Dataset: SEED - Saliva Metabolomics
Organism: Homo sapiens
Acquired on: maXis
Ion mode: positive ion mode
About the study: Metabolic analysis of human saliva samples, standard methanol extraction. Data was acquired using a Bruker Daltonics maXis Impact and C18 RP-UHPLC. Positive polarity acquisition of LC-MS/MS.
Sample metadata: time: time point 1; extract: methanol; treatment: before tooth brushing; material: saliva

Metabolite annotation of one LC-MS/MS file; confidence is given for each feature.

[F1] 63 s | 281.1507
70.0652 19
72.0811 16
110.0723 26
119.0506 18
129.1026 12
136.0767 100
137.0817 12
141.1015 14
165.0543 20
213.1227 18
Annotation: Likely formula C14H20N2O4 ([M+H]+, ion C14H21N2O4+). Class: Carboxylic acids and derivatives.
Fragment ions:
- 70.0652 C4H8N+
- 72.0811 C4H10N+
- 129.1026 C6H13N2O+
- 136.0767 C8H10NO+
- 165.0543 C9H9O3+

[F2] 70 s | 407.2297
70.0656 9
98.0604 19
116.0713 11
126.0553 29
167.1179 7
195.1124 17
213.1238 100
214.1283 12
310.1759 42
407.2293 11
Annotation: Likely formula C20H30N4O5 ([M+H]+, ion C20H31N4O5+).
Fragment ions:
- 70.0656 C4H8N+
- 98.0604 C5H8NO+
- 116.0713 C5H10NO2+
- 126.0553 C6H8NO2+
- 167.1179 C9H15N2O+
- 195.1124 C10H15N2O2+
- 213.1238 C10H17N2O3+
- 310.1759 C15H24N3O4+ loss of C5H7NO
- 407.2293 precursor
Ranked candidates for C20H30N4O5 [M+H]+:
- O=C(O)C1CCCN1C(=O)C1CCCN1C(=O)C1CCCN1C(=O)C1CCCN1 (in silico) (0.22)
- O=C(OC(=O)C1CCCN1C(=O)C1CCCN1)C1CCCN1C(=O)C1CCCN1 (0.04)
- other (0.74)

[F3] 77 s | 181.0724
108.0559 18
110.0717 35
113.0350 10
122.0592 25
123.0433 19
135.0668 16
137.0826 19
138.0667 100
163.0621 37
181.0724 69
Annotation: Neutral formula C7H8N4O2 ([M+H]+); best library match Theobromine, SMILES Cn1cnc2c1c(=O)[nH]c(=O)n2C.
Fragment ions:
- 108.0559 C5H6N3+ loss of C2H3NO2
- 110.0717 C5H8N3+ loss of C2HNO2
- 113.0350 C4H5N2O2+ loss of C3H4N2
- 122.0592 C5H6N4+•
- 123.0433 C5H5N3O+•
- 135.0668 C6H7N4+ loss of CH2O2
- 137.0826 C6H9N4+ loss of CO2
- 138.0667 C6H8N3O+ loss of HNCO
- 163.0621 C7H7N4O+ loss of H2O
- 181.0724 precursor

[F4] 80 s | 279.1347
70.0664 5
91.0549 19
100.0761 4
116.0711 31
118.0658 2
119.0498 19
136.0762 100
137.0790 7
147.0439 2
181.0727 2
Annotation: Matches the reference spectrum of tyrosyl-proline. Formula C14H18N2O4, ion [M+H]+, structure NC(Cc1ccc(O)cc1)C(=O)N1CCCC1C(=O)O.
Fragment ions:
- 91.0549 C7H7+ benzyl/tropylium
- 116.0711 C5H10NO2+ from *N1CCCC1C(=O)O
- 118.0658 C8H8N+
- 119.0498 C8H7O+
- 136.0762 C8H10NO+ tyrosine immonium
- 147.0439 C9H7O2+

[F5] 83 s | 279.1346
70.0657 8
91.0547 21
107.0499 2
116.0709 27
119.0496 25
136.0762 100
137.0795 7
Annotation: Putatively tyrosyl-proline (C14H18N2O4, [M+H]+): NC(Cc1ccc(O)cc1)C(=O)N1CCCC1C(=O)O. Compound class: Carboxylic acids and derivatives.
Fragment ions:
- 70.0657 C4H8N+ pyrrolinium (proline/pyrrolidine immonium)
- 91.0547 C7H7+ benzyl/tropylium
- 116.0709 C5H10NO2+ from *N1CCCC1C(=O)O
- 119.0496 C8H7O+
- 136.0762 C8H10NO+ tyrosine immonium

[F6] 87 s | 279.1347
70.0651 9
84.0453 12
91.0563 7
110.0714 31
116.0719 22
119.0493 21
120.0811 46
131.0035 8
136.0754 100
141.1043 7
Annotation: Likely formula C14H18N2O4 ([M+H]+, ion C14H19N2O4+). Class: Carboxylic acids and derivatives.
Fragment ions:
- 70.0651 C4H8N+
- 84.0453 C4H6NO+
- 116.0719 C5H10NO2+
- 119.0493 C8H7O+
- 120.0811 C8H10N+
- 136.0754 C8H10NO+
Ranked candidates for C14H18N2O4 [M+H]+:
- tyrosyl-proline, NC(Cc1ccc(O)cc1)C(=O)N1CCCC1C(=O)O (0.28)
- prolyltyrosine, O=C(O)C(Cc1ccc(O)cc1)NC(=O)C1CCCN1 (0.05)
- other (0.67)

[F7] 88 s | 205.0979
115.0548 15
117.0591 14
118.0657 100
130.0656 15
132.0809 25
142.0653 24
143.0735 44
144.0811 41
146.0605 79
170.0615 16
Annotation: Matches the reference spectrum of Tryptophan. Formula C11H12N2O2, ion [M+H]+, structure NC(Cc1c[nH]c2ccccc12)C(=O)O. (Organoheterocyclic compounds > Indoles and derivatives).
Fragment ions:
- 115.0548 C9H7+ loss of C2H6N2O2
- 118.0657 C8H8N+ from *c1c[nH]c2ccccc12
- 130.0656 C9H8N+ indolylmethyl (quinolinium)
- 132.0809 C9H10N+ from *Cc1c[nH]c2ccccc12
- 142.0653 C10H8N+ loss of CH5NO2
- 143.0735 C10H9N+•
- 144.0811 C10H10N+ loss of CH3NO2
- 146.0605 C9H8NO+ loss of C2H5NO
- 170.0615 C11H8NO+ loss of H2O + NH3

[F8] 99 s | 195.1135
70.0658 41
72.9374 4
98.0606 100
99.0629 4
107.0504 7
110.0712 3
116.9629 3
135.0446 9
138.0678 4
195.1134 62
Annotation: The ion is C10H15N2O2+.
Fragment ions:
- 70.0658 C4H8N+
- 98.0606 C5H8NO+ loss of C5H7NO
- 107.0504 C7H7O+ loss of C3H8N2O
- 135.0446 C8H7O2+ loss of C2H8N2
- 195.1134 precursor

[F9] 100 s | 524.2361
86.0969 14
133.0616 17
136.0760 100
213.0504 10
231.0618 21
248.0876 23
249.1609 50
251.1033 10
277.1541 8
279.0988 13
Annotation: Likely formula C23H33N5O9 ([M+H]+, ion C23H34N5O9+). Class: Polypeptides.
Fragment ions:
- 86.0969 C5H12N+
- 133.0616 C4H9N2O3+
- 136.0760 C8H10NO+
- 213.0504 C8H9N2O5+
- 231.0618 C8H11N2O6+
- 248.0876 C8H14N3O6+
- 249.1609 C14H21N2O2+
- 251.1033 C12H15N2O4+
- 279.0988 C13H15N2O5+

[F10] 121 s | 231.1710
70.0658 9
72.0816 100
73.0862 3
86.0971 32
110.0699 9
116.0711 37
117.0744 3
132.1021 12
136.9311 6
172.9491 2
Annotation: Likely formula C11H22N2O3 ([M+H]+, ion C11H23N2O3+).
Fragment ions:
- 70.0658 C4H8N+
- 72.0816 C4H10N+
- 86.0971 C5H12N+
- 116.0711 C5H10NO2+
- 132.1021 C6H14NO2+ loss of C5H9NO

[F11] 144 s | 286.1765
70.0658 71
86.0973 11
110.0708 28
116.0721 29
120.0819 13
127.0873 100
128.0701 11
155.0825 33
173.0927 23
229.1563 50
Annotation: Likely formula C13H23N3O4 ([M+H]+, ion C13H24N3O4+). Class: Polypeptides.
Fragment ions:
- 70.0658 C4H8N+
- 86.0973 C5H12N+
- 110.0708 C5H8N3+
- 120.0819 C8H10N+
- 127.0873 C6H11N2O+
- 128.0701 C6H10NO2+
- 155.0825 C7H11N2O2+
- 173.0927 C7H13N2O3+
- 229.1563 C11H21N2O3+ loss of C2H3NO

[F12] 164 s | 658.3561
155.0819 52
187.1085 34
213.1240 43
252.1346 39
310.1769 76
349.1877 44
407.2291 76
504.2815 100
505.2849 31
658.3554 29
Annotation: Likely formula C32H47N7O8 ([M+H]+, ion C32H48N7O8+). Class: Polypeptides.
Fragment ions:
- 155.0819 C7H11N2O2+
- 187.1085 C8H15N2O3+
- 213.1240 C10H17N2O3+
- 252.1346 C12H18N3O3+
- 407.2291 C20H31N4O5+
- 658.3554 precursor
Ranked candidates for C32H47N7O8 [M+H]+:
- NCC(=O)N1CCCC1C(=O)N1CCCC1C(=O)N1CCCC1C(=O)N1CCCC1C(=O)N1CCCC1C(=O)N1CCCC1C(=O)O (in silico) (0.18)
- other (0.82)

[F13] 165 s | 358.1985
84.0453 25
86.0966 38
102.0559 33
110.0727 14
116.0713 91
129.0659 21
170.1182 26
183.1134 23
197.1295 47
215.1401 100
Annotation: Likely formula C16H27N3O6 ([M+H]+, ion C16H28N3O6+).
Fragment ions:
- 84.0453 C4H6NO+
- 86.0966 C5H12N+
- 102.0559 C4H8NO2+
- 116.0713 C5H10NO2+
- 129.0659 C5H9N2O2+
- 170.1182 C9H16NO2+
- 183.1134 C9H15N2O2+
- 197.1295 C10H17N2O2+
- 215.1401 C10H19N2O3+
Ranked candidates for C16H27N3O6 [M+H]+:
- Glu-Leu-Pro, CC(C)CC(NC(=O)C(N)CCC(=O)O)C(=O)N1CCCC1C(=O)O (0.16)
- Glu-Ile-Pro, CCC(C)C(NC(=O)C(N)CCC(=O)O)C(=O)N1CCCC1C(=O)O (0.05)
- other (0.79)

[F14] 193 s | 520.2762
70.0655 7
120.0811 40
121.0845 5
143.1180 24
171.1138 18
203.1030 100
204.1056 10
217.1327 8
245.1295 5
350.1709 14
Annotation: Likely formula C25H37N5O7 ([M+H]+, ion C25H38N5O7+). Class: Polypeptides.
Fragment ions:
- 70.0655 C4H8N+
- 120.0811 C8H10N+
- 143.1180 C7H15N2O+
- 171.1138 C8H15N2O2+
- 203.1030 C8H15N2O4+
- 245.1295 C14H17N2O2+
- 350.1709 C17H24N3O5+

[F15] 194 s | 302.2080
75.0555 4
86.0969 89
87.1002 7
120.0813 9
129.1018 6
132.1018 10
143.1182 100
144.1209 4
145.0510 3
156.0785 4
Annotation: Likely formula C14H27N3O4 ([M+H]+, ion C14H28N3O4+).
Fragment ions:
- 75.0555 C2H7N2O+
- 86.0969 C5H12N+
- 120.0813 C8H10N+
- 129.1018 C6H13N2O+
- 132.1018 C6H14NO2+
- 143.1182 C7H15N2O+
Ranked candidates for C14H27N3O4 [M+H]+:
- Gly-Ile-Ile, CCC(C)C(NC(=O)C(NC(=O)CN)C(C)CC)C(=O)O (0.17)
- Gly-Leu-Ile, CCC(C)C(NC(=O)C(CC(C)C)NC(=O)CN)C(=O)O (0.05)
- Gly-Ile-Leu, CCC(C)C(NC(=O)CN)C(=O)NC(CC(C)C)C(=O)O (0.04)
- other (0.74)

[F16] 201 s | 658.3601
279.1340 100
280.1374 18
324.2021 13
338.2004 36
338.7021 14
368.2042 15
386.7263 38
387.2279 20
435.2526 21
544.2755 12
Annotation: No annotation.

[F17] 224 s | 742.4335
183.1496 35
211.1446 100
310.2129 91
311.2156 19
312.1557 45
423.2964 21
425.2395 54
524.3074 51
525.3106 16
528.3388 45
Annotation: Likely formula C34H59N7O11 ([M+H]+, ion C34H60N7O11+).
Fragment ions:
- 183.1496 C10H19N2O+
- 211.1446 C11H19N2O2+
- 310.2129 C16H28N3O3+
- 312.1557 C14H22N3O5+

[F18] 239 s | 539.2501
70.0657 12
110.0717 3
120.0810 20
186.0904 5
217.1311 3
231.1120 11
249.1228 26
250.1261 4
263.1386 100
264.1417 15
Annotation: The ion is C28H35N4O7+.
Fragment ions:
- 70.0657 C4H8N+
- 120.0810 C8H10N+
- 249.1228 C13H17N2O3+
- 263.1386 C14H19N2O3+

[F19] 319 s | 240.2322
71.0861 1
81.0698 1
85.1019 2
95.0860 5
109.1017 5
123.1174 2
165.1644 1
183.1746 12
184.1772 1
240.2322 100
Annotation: Ion formula probably C15H30NO+.
Fragment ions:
- 71.0861 C5H11+
- 81.0698 C6H9+
- 85.1019 C6H13+
- 95.0860 C7H11+
- 109.1017 C8H13+
- 123.1174 C9H15+
- 165.1644 C12H21+ loss of C3H9NO
- 183.1746 C12H23O+ loss of C3H7N
- 240.2322 precursor

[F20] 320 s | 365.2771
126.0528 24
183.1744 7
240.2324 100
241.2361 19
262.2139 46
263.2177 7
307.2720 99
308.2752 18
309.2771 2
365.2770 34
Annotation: Lauramidopropyl betaine, CCCCCCCCCCCC(=O)NCCC[N+](C)(C)CC(=O)[O-] or a close isomer (C19H38N2O3, [M+Na]+). Class: Carboxylic acids and derivatives.
Fragment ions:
- 126.0528 C4H9NNaO2+
- 183.1744 C12H23O+
- 240.2324 C15H30NO+
- 262.2139 C15H29NNaO+
- 307.2720 C17H36N2NaO+ loss of C2H2O2
- 365.2770 precursor
Ranked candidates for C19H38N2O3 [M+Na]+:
- Lauramidopropyl betaine, CCCCCCCCCCCC(=O)NCCC[N+](C)(C)CC(=O)[O-] (0.97)
- other (0.03)
